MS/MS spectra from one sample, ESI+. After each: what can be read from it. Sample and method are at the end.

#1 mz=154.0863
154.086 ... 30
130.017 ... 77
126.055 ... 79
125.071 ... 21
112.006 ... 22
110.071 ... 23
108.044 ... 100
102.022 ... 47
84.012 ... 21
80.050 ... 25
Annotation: Composition C8H12NO2+; not identified further. Elutes at 0.2 min.
Annotated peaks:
m/z 80.050 C5H6N+
m/z 108.044 C6H6NO+
m/z 126.055 C6H8NO2+
m/z 154.086 C8H12NO2+ (precursor)

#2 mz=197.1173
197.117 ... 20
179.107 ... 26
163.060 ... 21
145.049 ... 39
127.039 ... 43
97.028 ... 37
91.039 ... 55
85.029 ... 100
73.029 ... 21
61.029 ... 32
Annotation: Formula only (level 4): ion C11H17O3+; adduct uncertain. Elutes at 0.9 min.
Annotated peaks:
m/z 61.029 C2H5O2+
m/z 73.029 C3H5O2+
m/z 85.029 C4H5O2+
m/z 91.039 C3H7O3+
m/z 97.028 C5H5O2+
m/z 127.039 C6H7O3+
m/z 179.107 C11H15O2+
m/z 197.117 C11H17O3+ (precursor)

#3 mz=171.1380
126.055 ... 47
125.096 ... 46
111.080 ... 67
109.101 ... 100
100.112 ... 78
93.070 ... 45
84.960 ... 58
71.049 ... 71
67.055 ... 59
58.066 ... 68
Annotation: C10H19O2+; most likely C10H18O2 as [M+H]+. No structure assigned. Elutes at 1.2 min.
Annotated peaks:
m/z 67.055 C5H7+
m/z 71.049 C4H7O+
m/z 93.070 C7H9+
m/z 109.101 C8H13+
m/z 111.080 C7H11O+
m/z 125.096 C8H13O+

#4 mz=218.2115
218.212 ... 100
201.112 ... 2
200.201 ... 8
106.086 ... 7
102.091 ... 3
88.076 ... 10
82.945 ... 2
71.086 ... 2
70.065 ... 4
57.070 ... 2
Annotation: Composition C12H28NO2+; not identified further. Likely class: Organonitrogen compounds. Elutes at 2.8 min.
Annotated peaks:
m/z 57.070 C4H9+
m/z 70.065 C4H8N+
m/z 71.086 C5H11+
m/z 88.076 C4H10NO+
m/z 102.091 C5H12NO+
m/z 106.086 C4H12NO2+
m/z 200.201 C12H26NO+
m/z 218.212 C12H28NO2+ (precursor)

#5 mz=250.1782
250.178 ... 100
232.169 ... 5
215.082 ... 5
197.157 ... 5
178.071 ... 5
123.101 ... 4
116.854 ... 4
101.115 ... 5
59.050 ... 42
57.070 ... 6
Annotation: Composition C13H25NNaO2+; not identified further. This ion alone may not settle the call. Elutes at 3.9 min.
Annotated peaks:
m/z 57.070 C4H9+
m/z 59.050 C3H7O+
m/z 250.178 C13H25NNaO2+ (precursor)

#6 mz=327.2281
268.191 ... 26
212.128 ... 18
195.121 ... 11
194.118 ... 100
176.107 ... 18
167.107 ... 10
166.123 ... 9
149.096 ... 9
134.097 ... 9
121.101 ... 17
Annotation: C17H31N2O4+; most likely C17H27NO4 as [M+NH4]+. No structure assigned. Elutes at 5.1 min.
Annotated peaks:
m/z 121.101 C9H13+
m/z 134.097 C9H12N+
m/z 149.096 C10H13O+
m/z 166.123 C10H16NO+
m/z 167.107 C10H15O2+
m/z 176.107 C11H14NO+
m/z 194.118 C11H16NO2+
m/z 212.128 C11H18NO3+
m/z 268.191 C15H26NO3+

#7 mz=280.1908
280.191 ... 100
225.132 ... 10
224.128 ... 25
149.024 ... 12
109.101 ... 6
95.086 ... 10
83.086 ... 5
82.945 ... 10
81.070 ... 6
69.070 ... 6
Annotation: Composition C16H26NO3+; not identified further. Elutes at 5.2 min.
Annotated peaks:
m/z 69.070 C5H9+
m/z 81.070 C6H9+
m/z 83.086 C6H11+
m/z 95.086 C7H11+
m/z 109.101 C8H13+
m/z 149.024 C8H5O3+
m/z 224.128 C12H18NO3+
m/z 280.191 C16H26NO3+ (precursor)

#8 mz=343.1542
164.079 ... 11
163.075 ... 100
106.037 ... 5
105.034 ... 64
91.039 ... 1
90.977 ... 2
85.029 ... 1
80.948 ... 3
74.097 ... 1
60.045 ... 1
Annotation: Composition C20H23O5+; not identified further. Likely class: Benzene and substituted derivatives. Elutes at 5.4 min.
Annotated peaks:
m/z 105.034 C7H5O+
m/z 163.075 C10H11O2+

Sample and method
Organism: Homo sapiens
Acquired on: Q Exactive
Sample metadata: material: human milk
Keywords: Human milk, Breastmilk
Accession: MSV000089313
